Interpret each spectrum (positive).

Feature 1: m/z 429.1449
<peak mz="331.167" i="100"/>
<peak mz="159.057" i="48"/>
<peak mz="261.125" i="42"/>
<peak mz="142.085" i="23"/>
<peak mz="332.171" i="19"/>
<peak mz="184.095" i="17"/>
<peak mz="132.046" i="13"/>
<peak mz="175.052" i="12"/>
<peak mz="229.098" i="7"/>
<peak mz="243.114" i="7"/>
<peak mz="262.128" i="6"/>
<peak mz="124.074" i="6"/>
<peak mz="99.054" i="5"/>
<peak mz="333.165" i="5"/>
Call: Likely formula C15H29N2O8PS ([M+H]+, ion C15H30N2O8PS+). Likely class: Carboxylic acids and derivatives. Estimated probability 0.96. RT = 3.1 min.
Candidates for C15H29N2O8PS [M+H]+, with the chance of each: butanoyl-4'-phosphopantetheine, CCCC(=O)SCCNC(=O)CCNC(=O)C(O)C(C)(C)COP(=O)(O)O, p=0.47; none of these, p=0.53
Peak formulas, by exact mass: 99.054: C4H7N2O+; 124.074: C7H10NO+; 132.046: C5H10NOS+; 142.085: C7H12NO2+; 159.057: C6H11N2OS+; 184.095: C9H14NO3+; 331.167: C15H27N2O4S+

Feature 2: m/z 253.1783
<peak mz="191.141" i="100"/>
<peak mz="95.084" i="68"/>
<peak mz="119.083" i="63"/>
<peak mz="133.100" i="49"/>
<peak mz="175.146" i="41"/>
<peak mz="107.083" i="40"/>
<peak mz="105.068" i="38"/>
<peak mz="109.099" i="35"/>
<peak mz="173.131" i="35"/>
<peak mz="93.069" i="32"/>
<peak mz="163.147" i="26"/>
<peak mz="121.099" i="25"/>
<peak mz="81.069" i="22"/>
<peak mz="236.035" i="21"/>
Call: Level 3: related to the [M+H]+ ion of 2-(7-hydroxy-6-methyloctyl)-2H-furan-5-one, CC(O)C(C)CCCCCC1C=CC(=O)O1, with +C2H2 (+26.0157 Da). Likely C15H24O3, observed as [M+H]+. The formula is firmer than the structure. RT = 2.9 min.
Peak formulas, by exact mass: 81.069: C6H9+; 93.069: C7H9+; 95.084: C7H11+; 105.068: C8H9+; 107.083: C8H11+; 109.099: C8H13+; 119.083: C9H11+; 121.099: C9H13+; 133.100: C10H13+; 163.147: C12H19+; 173.131: C13H17+; 175.146: C13H19+; 191.141: C13H19O+

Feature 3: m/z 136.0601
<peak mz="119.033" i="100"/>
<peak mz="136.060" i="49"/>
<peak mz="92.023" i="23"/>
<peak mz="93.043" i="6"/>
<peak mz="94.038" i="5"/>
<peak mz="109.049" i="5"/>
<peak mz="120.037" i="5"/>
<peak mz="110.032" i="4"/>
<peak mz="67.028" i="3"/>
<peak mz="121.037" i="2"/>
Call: Composition C5H6N5+; not identified further. Likely class: Imidazopyrimidines. Estimated probability 1.00. RT = 0.3 min.
Peak formulas, by exact mass: 92.023: C4H2N3+; 94.038: C4H4N3+; 109.049: C4H5N4+; 119.033: C5H3N4+; 136.060: C5H6N5+ (precursor)

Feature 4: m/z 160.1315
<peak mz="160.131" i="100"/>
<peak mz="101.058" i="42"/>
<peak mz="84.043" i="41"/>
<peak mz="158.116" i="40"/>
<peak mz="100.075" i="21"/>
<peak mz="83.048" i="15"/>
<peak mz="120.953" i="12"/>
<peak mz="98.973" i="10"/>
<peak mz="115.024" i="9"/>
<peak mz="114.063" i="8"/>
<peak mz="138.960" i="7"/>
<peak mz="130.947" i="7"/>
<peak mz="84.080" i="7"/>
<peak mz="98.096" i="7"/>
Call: Composition C8H18NO2+; not identified further. Estimated probability 0.99. RT = 0.3 min.
Peak formulas, by exact mass: 83.048: C5H7O+; 84.043: C4H6NO+; 84.080: C5H10N+; 98.096: C6H12N+; 100.075: C5H10NO+; 101.058: C5H9O2+; 160.131: C8H18NO2+ (precursor)

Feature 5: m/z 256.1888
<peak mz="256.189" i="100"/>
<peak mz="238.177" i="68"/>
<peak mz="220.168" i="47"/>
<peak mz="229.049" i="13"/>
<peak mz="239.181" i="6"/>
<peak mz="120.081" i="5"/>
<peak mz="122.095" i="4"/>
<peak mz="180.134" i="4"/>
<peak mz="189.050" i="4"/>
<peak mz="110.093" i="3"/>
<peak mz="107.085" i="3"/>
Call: Likely formula C14H25NO3 ([M+H]+, ion C14H26NO3+). Estimated probability 0.90. RT = 2.3 min.
Peak formulas, by exact mass: 107.085: C8H11+; 120.081: C8H10N+; 122.095: C8H12N+; 220.168: C14H22NO+; 238.177: C14H24NO2+; 256.189: C14H26NO3+ (precursor)

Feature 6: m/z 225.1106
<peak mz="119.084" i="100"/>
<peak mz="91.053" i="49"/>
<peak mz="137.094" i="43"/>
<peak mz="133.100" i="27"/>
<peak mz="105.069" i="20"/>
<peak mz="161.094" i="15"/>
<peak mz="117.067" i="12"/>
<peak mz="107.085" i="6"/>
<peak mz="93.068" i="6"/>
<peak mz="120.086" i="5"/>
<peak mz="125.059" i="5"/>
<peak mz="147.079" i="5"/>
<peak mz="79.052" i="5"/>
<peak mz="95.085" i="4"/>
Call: Composition C12H17O4+; not identified further. Estimated probability 1.00. RT = 3.0 min.
Peak formulas, by exact mass: 79.052: C6H7+; 91.053: C7H7+; 93.068: C7H9+; 95.085: C7H11+; 105.069: C8H9+; 107.085: C8H11+; 117.067: C9H9+; 119.084: C9H11+; 125.059: C7H9O2+; 133.100: C10H13+; 137.094: C9H13O+; 147.079: C10H11O+; 161.094: C11H13O+

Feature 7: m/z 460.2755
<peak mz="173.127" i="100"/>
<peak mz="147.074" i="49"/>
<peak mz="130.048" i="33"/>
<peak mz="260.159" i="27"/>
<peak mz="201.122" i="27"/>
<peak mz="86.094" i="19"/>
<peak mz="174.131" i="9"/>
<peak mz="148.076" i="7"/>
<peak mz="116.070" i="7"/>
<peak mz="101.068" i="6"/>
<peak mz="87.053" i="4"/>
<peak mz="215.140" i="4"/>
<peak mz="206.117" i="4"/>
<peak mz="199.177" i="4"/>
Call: Likely formula C20H37N5O7 ([M+H]+, ion C20H38N5O7+). Estimated probability 0.95. RT = 2.7 min.
Peak formulas, by exact mass: 86.094: C5H12N+; 87.053: C3H7N2O+; 116.070: C5H10NO2+; 130.048: C5H8NO3+; 147.074: C5H11N2O3+; 173.127: C8H17N2O2+; 199.177: C11H23N2O+; 201.122: C9H17N2O3+; 206.117: C12H16NO2+; 215.140: C15H19O+; 260.159: C11H22N3O4+

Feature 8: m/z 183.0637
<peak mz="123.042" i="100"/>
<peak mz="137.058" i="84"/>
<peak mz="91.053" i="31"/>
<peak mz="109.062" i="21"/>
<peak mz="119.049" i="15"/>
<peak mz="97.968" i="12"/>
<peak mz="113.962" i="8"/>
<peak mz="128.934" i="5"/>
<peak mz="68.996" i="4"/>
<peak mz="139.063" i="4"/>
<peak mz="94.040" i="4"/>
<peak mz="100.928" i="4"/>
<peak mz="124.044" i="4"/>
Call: Likely formula C9H10O4 ([M+H]+, ion C9H11O4+). Likely class: Phenylpropanoic acids. Estimated probability 0.99. RT = 1.1 min.
Candidates for C9H10O4 [M+H]+, with the chance of each: 3,5-Dihydroxyphenylpropionoic acid, O=C(O)CCc1cc(O)cc(O)c1, p=0.29; O=C(O)CCC1=CC(=O)C(O)C=C1 (in silico), p=0.03; Hydroxyphenyllactic acid, O=C(O)C(O)Cc1ccc(O)cc1, p=0.03; none of these, p=0.65
Peak formulas, by exact mass: 68.996: C3HO2+; 91.053: C7H7+; 109.062: C7H9O+; 119.049: C8H7O+; 123.042: C7H7O2+; 137.058: C8H9O2+

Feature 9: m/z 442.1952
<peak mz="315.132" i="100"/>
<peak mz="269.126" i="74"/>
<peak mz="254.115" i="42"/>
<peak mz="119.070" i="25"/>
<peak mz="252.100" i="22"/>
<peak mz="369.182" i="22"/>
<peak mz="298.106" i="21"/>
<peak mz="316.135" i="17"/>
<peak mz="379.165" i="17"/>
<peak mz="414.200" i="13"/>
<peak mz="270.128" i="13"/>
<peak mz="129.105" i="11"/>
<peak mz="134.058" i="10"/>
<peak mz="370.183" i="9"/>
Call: Likely formula C23H27N3O6 ([M+H]+, ion C23H28N3O6+). Likely class: Carboxylic acids and derivatives. Estimated probability 0.95. RT = 2.5 min.
Candidates for C23H27N3O6 [M+H]+, with the chance of each: CC(C)C1NC(=O)C(N)Cc2ccc(O)c(c2)Oc2ccc(cc2)CC(C(=O)O)NC1=O (in silico), p=0.17; none of these, p=0.83
Peak formulas, by exact mass: 119.070: C5H11O3+; 134.058: C8H8NO+; 252.100: C16H14NO2+; 254.115: C16H16NO2+; 269.126: C16H17N2O2+; 298.106: C17H16NO4+; 379.165: C22H23N2O4+; 414.200: C22H28N3O5+

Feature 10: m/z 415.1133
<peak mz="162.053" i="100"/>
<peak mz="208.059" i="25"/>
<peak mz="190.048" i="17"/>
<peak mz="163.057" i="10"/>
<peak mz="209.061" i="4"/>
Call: Composition C20H19N2O8+; not identified further. Estimated probability 0.98. RT = 1.5 min.
Candidates for C10H9NO4 [2M+H]+, with the chance of each: 2-(6-hydroxy-2-oxo-1,3-dihydroindol-3-yl)acetic acid, O=C(O)CC1C(=O)Nc2cc(O)ccc21, p=0.29; 2-(5-hydroxy-2-oxo-1,3-dihydroindol-3-yl)acetic acid, O=C(O)CC1C(=O)Nc2ccc(O)cc21 (in silico), p=0.07; 2-(7-hydroxy-2-oxo-1,3-dihydroindol-3-yl)acetic acid, O=C(O)CC1C(=O)Nc2c(O)cccc21, p=0.03; 8-hydroxy-2-oxo-3,4-dihydro-1H-quinoline-4-carboxylic acid, O=C1CC(C(=O)O)c2cccc(O)c2N1, p=0.03; none of these, p=0.58
Peak formulas, by exact mass: 162.053: C9H8NO2+; 190.048: C10H8NO3+; 208.059: C10H10NO4+

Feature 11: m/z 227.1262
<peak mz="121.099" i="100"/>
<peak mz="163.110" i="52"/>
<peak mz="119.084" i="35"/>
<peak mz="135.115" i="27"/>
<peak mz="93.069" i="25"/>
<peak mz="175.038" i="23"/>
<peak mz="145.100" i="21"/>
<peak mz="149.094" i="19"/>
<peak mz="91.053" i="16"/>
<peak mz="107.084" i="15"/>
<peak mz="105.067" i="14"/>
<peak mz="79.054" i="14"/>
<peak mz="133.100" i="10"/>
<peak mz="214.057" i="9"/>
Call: Likely formula C12H18O4 ([M+H]+, ion C12H19O4+). Estimated probability 0.91. RT = 2.9 min.
Candidates for C12H18O4 [M+H]+, with the chance of each: 12-hydroxyjasmonic acid, O=C(O)CC1CCC(=O)C1CC=CCCO, p=0.16; 5-[4-(5-oxooxolan-2-yl)butyl]oxolan-2-one, O=C1CCC(CCCCC2CCC(=O)O2)O1, p=0.10; 3-(2-oxo-1-oxaspiro[4.5]decan-4-yl)propanoic acid, O=C(O)CCC1CC(=O)OC12CCCCC2, p=0.03; none of these, p=0.71
Peak formulas, by exact mass: 79.054: C6H7+; 91.053: C7H7+; 93.069: C7H9+; 107.084: C8H11+; 119.084: C9H11+; 121.099: C9H13+; 133.100: C10H13+; 135.115: C10H15+; 145.100: C11H13+; 149.094: C10H13O+; 163.110: C11H15O+

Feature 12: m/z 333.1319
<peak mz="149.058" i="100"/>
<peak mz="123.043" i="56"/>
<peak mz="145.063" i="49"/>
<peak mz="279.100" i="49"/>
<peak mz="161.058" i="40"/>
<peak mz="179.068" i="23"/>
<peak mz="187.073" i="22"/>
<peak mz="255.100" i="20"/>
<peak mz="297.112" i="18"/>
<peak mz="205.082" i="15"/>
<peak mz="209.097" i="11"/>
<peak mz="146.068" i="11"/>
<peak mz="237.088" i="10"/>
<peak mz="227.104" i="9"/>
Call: Composition C18H21O6+; not identified further. Estimated probability 1.00. RT = 2.9 min.
Peak formulas, by exact mass: 123.043: C7H7O2+; 145.063: C10H9O+; 149.058: C9H9O2+; 161.058: C10H9O2+; 179.068: C10H11O3+; 187.073: C12H11O2+; 205.082: C12H13O3+; 227.104: C15H15O2+; 237.088: C16H13O2+; 255.100: C16H15O3+; 279.100: C18H15O3+

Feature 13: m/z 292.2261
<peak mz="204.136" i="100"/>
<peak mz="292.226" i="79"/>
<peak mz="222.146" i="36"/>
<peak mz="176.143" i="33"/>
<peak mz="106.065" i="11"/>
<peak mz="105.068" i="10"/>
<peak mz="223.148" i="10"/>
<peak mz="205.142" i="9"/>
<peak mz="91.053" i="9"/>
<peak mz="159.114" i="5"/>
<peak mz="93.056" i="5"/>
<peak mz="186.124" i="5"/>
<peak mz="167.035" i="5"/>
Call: Composition C18H30NO2+; not identified further. Estimated probability 0.99. RT = 3.9 min.
Peak formulas, by exact mass: 91.053: C7H7+; 105.068: C8H9+; 106.065: C7H8N+; 159.114: C12H15+; 176.143: C12H18N+; 204.136: C13H18NO+; 222.146: C13H20NO2+; 292.226: C18H30NO2+ (precursor)

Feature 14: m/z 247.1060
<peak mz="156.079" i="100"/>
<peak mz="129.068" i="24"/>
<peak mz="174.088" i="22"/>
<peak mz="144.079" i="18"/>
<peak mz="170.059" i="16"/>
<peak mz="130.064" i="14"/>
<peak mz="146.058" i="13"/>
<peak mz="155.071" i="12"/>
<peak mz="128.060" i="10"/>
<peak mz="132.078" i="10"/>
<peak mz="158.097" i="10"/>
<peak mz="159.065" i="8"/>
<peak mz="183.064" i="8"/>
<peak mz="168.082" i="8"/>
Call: Likely formula C13H14N2O3 ([M+H]+, ion C13H15N2O3+). Estimated probability 0.97. RT = 1.4 min.
Candidates for C13H14N2O3 [M+H]+, with the chance of each: O=C(O)C1Cc2c([nH]c3ccccc23)C(CO)N1, p=0.38; 3-(2-acetyl-1H-indol-3-yl)-2-aminopropanoic acid, CC(=O)c1[nH]c2ccccc2c1CC(N)C(=O)O, p=0.04; 3-(3-acetylindol-3-yl)-2-aminopropanoic acid, CC(=O)C1(CC(N)C(=O)O)C=Nc2ccccc21, p=0.03; none of these, p=0.55
Peak formulas, by exact mass: 129.068: C10H9+; 130.064: C9H8N+; 132.078: C9H10N+; 144.079: C10H10N+; 146.058: C9H8NO+; 156.079: C11H10N+; 170.059: C11H8NO+; 174.088: C11H12NO+

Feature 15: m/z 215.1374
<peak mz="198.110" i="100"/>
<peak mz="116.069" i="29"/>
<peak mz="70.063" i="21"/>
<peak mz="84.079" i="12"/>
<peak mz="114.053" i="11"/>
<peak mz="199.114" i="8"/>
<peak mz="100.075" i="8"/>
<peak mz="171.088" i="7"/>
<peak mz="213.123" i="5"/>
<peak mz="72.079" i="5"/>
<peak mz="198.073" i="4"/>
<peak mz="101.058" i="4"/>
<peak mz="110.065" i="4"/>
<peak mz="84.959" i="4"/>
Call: Likely formula C10H18N2O3 ([M+H]+, ion C10H19N2O3+). Likely class: Carboxylic acids and derivatives. Estimated probability 0.93. RT = 0.4 min.
Peak formulas, by exact mass: 70.063: C4H8N+; 72.079: C4H10N+; 84.079: C5H10N+; 100.075: C5H10NO+; 101.058: C5H9O2+; 114.053: C5H8NO2+; 116.069: C5H10NO2+; 198.110: C10H16NO3+

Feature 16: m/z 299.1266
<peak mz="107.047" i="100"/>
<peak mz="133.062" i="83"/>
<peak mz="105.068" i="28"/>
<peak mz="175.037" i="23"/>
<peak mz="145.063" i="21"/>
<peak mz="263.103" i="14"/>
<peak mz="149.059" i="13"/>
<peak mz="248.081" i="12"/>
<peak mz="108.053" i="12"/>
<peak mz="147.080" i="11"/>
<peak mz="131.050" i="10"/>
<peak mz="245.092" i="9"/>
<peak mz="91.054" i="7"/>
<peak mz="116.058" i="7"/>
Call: Level 3: C18H18O4 | [M+H]+ | Enterolactone or isomer | O=C1OCC(Cc2cccc(O)c2)C1Cc1cccc(O)c1. RT = 3.8 min.
Peak formulas, by exact mass: 105.068: C8H9+; 107.047: C7H7O+; 133.062: C9H9O+; 145.063: C10H9O+; 147.080: C10H11O+; 149.059: C9H9O2+; 245.092: C18H13O+; 263.103: C18H15O2+

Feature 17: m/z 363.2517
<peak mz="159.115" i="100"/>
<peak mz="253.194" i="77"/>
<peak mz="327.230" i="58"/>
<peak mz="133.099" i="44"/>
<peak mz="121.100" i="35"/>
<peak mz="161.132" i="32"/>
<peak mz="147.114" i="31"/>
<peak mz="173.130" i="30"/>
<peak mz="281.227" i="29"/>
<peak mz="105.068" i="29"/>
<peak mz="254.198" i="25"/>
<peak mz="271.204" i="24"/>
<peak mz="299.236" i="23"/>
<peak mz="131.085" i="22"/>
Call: Likely formula C22H34O4 ([M+H]+, ion C22H35O4+). Estimated probability 0.83. RT = 4.4 min.
Candidates, with the chance of each: Dinorhyocholic acid, CC(C(=O)O)C1CCC2C3C(O)C(O)C4CC(O)CCC4(C)C3CCC12C as [M+H-H2O]+, p=0.12; CC1C(=O)OC2CC3C4CCC5CC(O)C(O)CC5(C)C4CCC3(C)C21 as [M+H]+, p=0.09; CC(C(=O)O)C1CCC2C3CCC4CC(O)CCC4(C)C3C(=O)CC12C as [M+H]+, p=0.08; Dinoravicholic acid, CC(C(=O)O)C1C(O)CC2C3C(O)CC4CC(O)CCC4(C)C3CCC21C as [M+H-H2O]+, p=0.07; none of these, p=0.64
Peak formulas, by exact mass: 105.068: C8H9+; 121.100: C9H13+; 131.085: C10H11+; 133.099: C10H13+; 147.114: C11H15+; 159.115: C12H15+; 161.132: C12H17+; 173.130: C13H17+; 253.194: C19H25+; 271.204: C19H27O+; 299.236: C21H31O+; 327.230: C22H31O2+

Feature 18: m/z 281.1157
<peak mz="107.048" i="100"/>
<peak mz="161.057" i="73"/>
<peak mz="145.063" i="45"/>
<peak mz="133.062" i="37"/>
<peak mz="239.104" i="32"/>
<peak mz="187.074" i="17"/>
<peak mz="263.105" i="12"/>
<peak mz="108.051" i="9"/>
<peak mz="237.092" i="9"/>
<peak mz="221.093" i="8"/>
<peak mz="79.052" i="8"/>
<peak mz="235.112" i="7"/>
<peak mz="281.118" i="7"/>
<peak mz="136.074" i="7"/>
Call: Composition C18H17O3+; not identified further. Estimated probability 1.00. RT = 3.5 min.
Peak formulas, by exact mass: 79.052: C6H7+; 107.048: C7H7O+; 133.062: C9H9O+; 145.063: C10H9O+; 161.057: C10H9O2+; 187.074: C12H11O2+; 221.093: C16H13O+; 239.104: C16H15O2+; 263.105: C18H15O2+

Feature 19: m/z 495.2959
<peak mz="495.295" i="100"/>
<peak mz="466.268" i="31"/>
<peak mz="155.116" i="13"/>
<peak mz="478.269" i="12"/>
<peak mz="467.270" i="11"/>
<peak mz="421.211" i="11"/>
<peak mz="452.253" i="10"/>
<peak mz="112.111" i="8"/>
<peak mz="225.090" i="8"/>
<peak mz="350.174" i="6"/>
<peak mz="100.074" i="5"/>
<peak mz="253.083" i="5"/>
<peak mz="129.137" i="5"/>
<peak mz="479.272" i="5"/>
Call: Likely formula C28H38N4O4 ([M+H]+, ion C28H39N4O4+). Estimated probability 0.96. RT = 2.8 min.
Candidates for C28H38N4O4 [M+H]+, with the chance of each: O=C1CC2NCCCNCCCCN(CCCN1)C(=O)CCc1ccc(O)c(c1)Oc1ccc2cc1 (in silico), p=0.08; O=C1CC2NCCCNCCCCN(CCCN1)C(=O)C(Cc1ccc(O)cc1)c1cc2ccc1O (in silico), p=0.03; none of these, p=0.89
Peak formulas, by exact mass: 100.074: C5H10NO+; 112.111: C7H14N+; 129.137: C7H17N2+; 155.116: C8H15N2O+; 225.090: C15H13O2+; 253.083: C16H13O3+; 421.211: C25H29N2O4+; 452.253: C26H34N3O4+; 466.268: C27H36N3O4+; 478.269: C28H36N3O4+; 495.295: C28H39N4O4+ (precursor)

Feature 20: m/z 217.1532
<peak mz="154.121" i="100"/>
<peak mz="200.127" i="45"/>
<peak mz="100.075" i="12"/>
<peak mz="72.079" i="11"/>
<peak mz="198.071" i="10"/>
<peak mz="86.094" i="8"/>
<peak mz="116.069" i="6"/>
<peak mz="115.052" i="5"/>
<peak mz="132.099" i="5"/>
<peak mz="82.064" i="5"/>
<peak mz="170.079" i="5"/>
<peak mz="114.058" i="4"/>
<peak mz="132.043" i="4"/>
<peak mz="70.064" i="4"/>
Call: Likely formula C10H20N2O3 ([M+H]+, ion C10H21N2O3+). Estimated probability 0.87. RT = 0.5 min.
Peak formulas, by exact mass: 72.079: C4H10N+; 82.064: C5H8N+; 86.094: C5H12N+; 100.075: C5H10NO+; 115.052: C9H7+; 116.069: C5H10NO2+; 132.099: C6H14NO2+; 154.121: C9H16NO+; 200.127: C10H18NO3+

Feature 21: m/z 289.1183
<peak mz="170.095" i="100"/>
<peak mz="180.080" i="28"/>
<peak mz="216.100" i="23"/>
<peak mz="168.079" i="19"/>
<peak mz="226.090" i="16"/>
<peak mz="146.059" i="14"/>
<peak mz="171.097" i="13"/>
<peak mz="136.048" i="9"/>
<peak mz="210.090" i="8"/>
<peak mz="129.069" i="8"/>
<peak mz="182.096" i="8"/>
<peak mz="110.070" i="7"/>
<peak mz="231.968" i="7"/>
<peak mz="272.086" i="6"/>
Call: Likely formula C15H16N2O4 ([M+H]+, ion C15H17N2O4+). Estimated probability 0.94. RT = 2.4 min.
Candidates for C15H16N2O4 [M+H]+, with the chance of each: O=C(O)CCC1NC(C(=O)O)Cc2c1[nH]c1ccccc21, p=0.49; O=C(O)CCC1(C(=O)O)NCCc2c1[nH]c1ccccc21, p=0.09; none of these, p=0.42
Peak formulas, by exact mass: 129.069: C10H9+; 146.059: C9H8NO+; 168.079: C12H10N+; 170.095: C12H12N+; 180.080: C13H10N+; 182.096: C13H12N+; 210.090: C14H12NO+; 216.100: C13H14NO2+

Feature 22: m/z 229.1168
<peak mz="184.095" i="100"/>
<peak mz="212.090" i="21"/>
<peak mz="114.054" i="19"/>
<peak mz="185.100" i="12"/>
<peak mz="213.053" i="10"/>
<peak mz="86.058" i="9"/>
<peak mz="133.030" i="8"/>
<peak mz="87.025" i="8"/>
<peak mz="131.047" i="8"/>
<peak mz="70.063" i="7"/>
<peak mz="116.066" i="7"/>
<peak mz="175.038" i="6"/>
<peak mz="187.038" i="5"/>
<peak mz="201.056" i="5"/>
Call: Likely formula C10H16N2O4 ([M+H]+, ion C10H17N2O4+). Likely class: Carboxylic acids and derivatives. Estimated probability 0.92. RT = 0.6 min.
Candidates for C10H16N2O4 [M+H]+, with the chance of each: NC(=O)CCCC(=O)N1CCCC1C(=O)O (in silico), p=0.22; CC(CC(N)=O)C(=O)N1CCCC1C(=O)O, p=0.04; none of these, p=0.74
Peak formulas, by exact mass: 86.058: C4H8NO+; 114.054: C5H8NO2+; 131.047: C9H7O+; 184.095: C9H14NO3+; 212.090: C10H14NO4+

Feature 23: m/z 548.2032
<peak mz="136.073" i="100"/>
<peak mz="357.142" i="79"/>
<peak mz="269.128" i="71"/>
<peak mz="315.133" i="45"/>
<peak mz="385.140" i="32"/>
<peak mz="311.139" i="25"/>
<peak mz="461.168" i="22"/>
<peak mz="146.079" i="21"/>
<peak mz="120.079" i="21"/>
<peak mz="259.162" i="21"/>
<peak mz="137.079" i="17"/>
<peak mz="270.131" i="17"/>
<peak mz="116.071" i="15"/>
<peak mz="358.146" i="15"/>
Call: Likely formula C29H29N3O8 ([M+H]+, ion C29H30N3O8+). Likely class: Carboxylic acids and derivatives. Estimated probability 0.94. RT = 3.5 min.
Candidates for C29H29N3O8 [M+H]+, with the chance of each: CC(=O)NC1Cc2cccc(c2)Oc2cc(ccc2O)CC(C(=O)O)NC(=O)C(Cc2ccc(O)cc2)NC1=O, p=0.36; CC(=O)NC1Cc2ccc(cc2)Oc2cc(ccc2O)CC(C(=O)O)N=C(O)C(Cc2ccc(O)cc2)N=C1O, p=0.20; none of these, p=0.44
Peak formulas, by exact mass: 120.079: C8H10N+; 136.073: C8H10NO+; 146.079: C6H12NO3+; 385.140: C25H21O4+; 461.168: C26H25N2O6+

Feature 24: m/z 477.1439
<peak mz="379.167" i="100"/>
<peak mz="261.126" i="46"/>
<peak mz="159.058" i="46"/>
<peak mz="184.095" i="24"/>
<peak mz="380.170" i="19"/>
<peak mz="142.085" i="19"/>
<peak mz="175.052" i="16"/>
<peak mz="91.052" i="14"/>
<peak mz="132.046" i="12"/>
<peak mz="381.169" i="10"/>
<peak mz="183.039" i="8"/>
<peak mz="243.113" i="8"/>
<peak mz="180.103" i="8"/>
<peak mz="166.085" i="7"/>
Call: Likely formula C19H29N2O8PS ([M+H]+, ion C19H30N2O8PS+). Likely class: Carboxylic acids and derivatives. Estimated probability 0.91. RT = 3.6 min.
Candidates for C19H29N2O8PS [M+H]+, with the chance of each: CC(C)(COP(=O)(O)O)C(O)C(=O)NCCC(=O)NCCSC(=O)Cc1ccccc1 (in silico), p=0.22; none of these, p=0.78
Peak formulas, by exact mass: 91.052: C7H7+; 132.046: C5H10NOS+; 142.085: C7H12NO2+; 159.058: C6H11N2OS+; 166.085: C9H12NO2+; 180.103: C7H18NO2S+; 184.095: C9H14NO3+; 379.167: C19H27N2O4S+

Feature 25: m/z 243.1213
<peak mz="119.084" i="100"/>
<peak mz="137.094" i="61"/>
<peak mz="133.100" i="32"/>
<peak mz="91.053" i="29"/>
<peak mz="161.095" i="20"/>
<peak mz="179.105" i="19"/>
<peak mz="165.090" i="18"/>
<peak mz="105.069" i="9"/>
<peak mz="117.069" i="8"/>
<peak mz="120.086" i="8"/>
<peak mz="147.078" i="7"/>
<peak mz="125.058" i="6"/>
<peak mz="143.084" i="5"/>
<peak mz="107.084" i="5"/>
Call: Likely formula C12H18O5 ([M+H]+, ion C12H19O5+). Estimated probability 0.97. RT = 3.0 min.
Peak formulas, by exact mass: 91.053: C7H7+; 105.069: C8H9+; 107.084: C8H11+; 117.069: C9H9+; 119.084: C9H11+; 125.058: C7H9O2+; 133.100: C10H13+; 137.094: C9H13O+; 143.084: C11H11+; 147.078: C10H11O+; 161.095: C11H13O+; 165.090: C10H13O2+; 179.105: C11H15O2+

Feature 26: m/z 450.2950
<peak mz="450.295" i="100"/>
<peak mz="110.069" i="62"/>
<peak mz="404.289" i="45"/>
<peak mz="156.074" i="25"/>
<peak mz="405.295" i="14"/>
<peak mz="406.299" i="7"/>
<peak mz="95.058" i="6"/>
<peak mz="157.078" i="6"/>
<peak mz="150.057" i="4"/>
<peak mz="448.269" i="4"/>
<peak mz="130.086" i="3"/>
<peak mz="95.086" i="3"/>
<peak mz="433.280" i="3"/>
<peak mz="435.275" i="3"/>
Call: Likely formula C24H39N3O5 ([M+H]+, ion C24H40N3O5+). Estimated probability 0.78. RT = 4.2 min.
Peak formulas, by exact mass: 95.058: C5H7N2+; 95.086: C7H11+; 110.069: C5H8N3+; 130.086: C6H12NO2+; 156.074: C6H10N3O2+; 404.289: C23H38N3O3+; 450.295: C24H40N3O5+ (precursor)

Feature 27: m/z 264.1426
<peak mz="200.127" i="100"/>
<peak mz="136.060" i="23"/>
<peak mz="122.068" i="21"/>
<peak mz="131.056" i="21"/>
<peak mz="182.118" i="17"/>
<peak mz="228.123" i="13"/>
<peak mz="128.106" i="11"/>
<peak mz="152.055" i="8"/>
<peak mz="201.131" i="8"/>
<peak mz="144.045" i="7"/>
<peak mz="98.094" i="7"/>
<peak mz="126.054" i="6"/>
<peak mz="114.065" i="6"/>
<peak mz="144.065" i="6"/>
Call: Composition C11H22NO6+; not identified further. Likely class: Carboxylic acids and derivatives. Estimated probability 0.94. RT = 0.4 min.
Candidates for C11H21NO6 [M+H]+, with the chance of each: CC(C)CC(NCC(=O)C(O)C(O)CO)C(=O)O, p=0.28; CC(C)CC(NCC1(O)OCC(O)C1O)C(=O)O (in silico), p=0.13; none of these, p=0.59
Peak formulas, by exact mass: 98.094: C6H12N+; 126.054: C6H8NO2+; 128.106: C7H14NO+; 136.060: C4H10NO4+; 144.065: C6H10NO3+; 152.055: C4H10NO5+; 200.127: C10H18NO3+; 228.123: C11H18NO4+

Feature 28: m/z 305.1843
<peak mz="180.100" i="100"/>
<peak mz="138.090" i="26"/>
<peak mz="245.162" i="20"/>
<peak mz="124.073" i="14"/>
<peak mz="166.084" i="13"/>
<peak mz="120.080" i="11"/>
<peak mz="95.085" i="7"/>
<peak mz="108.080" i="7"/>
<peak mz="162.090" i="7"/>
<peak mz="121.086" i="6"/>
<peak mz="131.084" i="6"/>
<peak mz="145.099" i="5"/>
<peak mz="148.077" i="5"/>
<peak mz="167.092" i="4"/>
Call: Composition C17H25N2O3+; not identified further. Estimated probability 0.98. RT = 3.7 min.
Peak formulas, by exact mass: 95.085: C7H11+; 108.080: C7H10N+; 120.080: C8H10N+; 121.086: C5H13O3+; 124.073: C7H10NO+; 131.084: C10H11+; 138.090: C8H12NO+; 145.099: C11H13+; 162.090: C10H12NO+; 166.084: C9H12NO2+; 180.100: C10H14NO2+; 245.162: C15H21N2O+

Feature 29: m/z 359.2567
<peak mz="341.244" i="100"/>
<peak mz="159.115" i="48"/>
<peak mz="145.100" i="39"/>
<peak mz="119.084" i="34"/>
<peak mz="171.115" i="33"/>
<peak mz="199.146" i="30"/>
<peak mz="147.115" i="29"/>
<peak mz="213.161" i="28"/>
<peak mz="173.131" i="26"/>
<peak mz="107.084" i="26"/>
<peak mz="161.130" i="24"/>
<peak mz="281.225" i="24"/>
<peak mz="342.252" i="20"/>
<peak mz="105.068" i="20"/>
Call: Composition C23H35O3+; not identified further. Likely class: Steroids and steroid derivatives. Estimated probability 1.00. RT = 4.3 min.
Peak formulas, by exact mass: 105.068: C8H9+; 107.084: C8H11+; 119.084: C9H11+; 145.100: C11H13+; 147.115: C11H15+; 159.115: C12H15+; 161.130: C12H17+; 171.115: C13H15+; 173.131: C13H17+; 199.146: C15H19+; 213.161: C16H21+; 281.225: C21H29+; 341.244: C23H33O2+

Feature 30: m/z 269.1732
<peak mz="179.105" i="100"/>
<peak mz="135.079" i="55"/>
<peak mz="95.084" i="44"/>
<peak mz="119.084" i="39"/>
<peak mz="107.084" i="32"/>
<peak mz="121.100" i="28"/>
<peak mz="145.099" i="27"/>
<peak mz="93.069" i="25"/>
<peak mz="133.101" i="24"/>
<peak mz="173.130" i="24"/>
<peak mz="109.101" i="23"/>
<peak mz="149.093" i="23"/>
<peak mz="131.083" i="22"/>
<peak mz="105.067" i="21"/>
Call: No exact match. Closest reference: artemisinin, CC1CCC2C(C)C(=O)OC3OC4(C)CCC1C32OO4 ([M+H]+ 283.1540), shifted by -13.9793 (+H2 -O). Ion C15H25O4+, neutral C15H24O4. The scaffold is a hypothesis. RT = 3.2 min.
Peak formulas, by exact mass: 93.069: C7H9+; 95.084: C7H11+; 105.067: C8H9+; 107.084: C8H11+; 109.101: C8H13+; 119.084: C9H11+; 121.100: C9H13+; 131.083: C10H11+; 133.101: C10H13+; 135.079: C9H11O+; 145.099: C11H13+; 149.093: C10H13O+; 173.130: C13H17+; 179.105: C11H15O2+

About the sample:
Source: Mus musculus
Mass spectrometer: maXis
Treatment: Salmonella infection
Time: day 10
Sex: female
Method: C18 reverse phase, positive ESI, Bruker maXis Impact
Health: healthy
Extract: 50% methanol
Material: feces
Project: SEED - Mouse Fecal Samples
MassIVE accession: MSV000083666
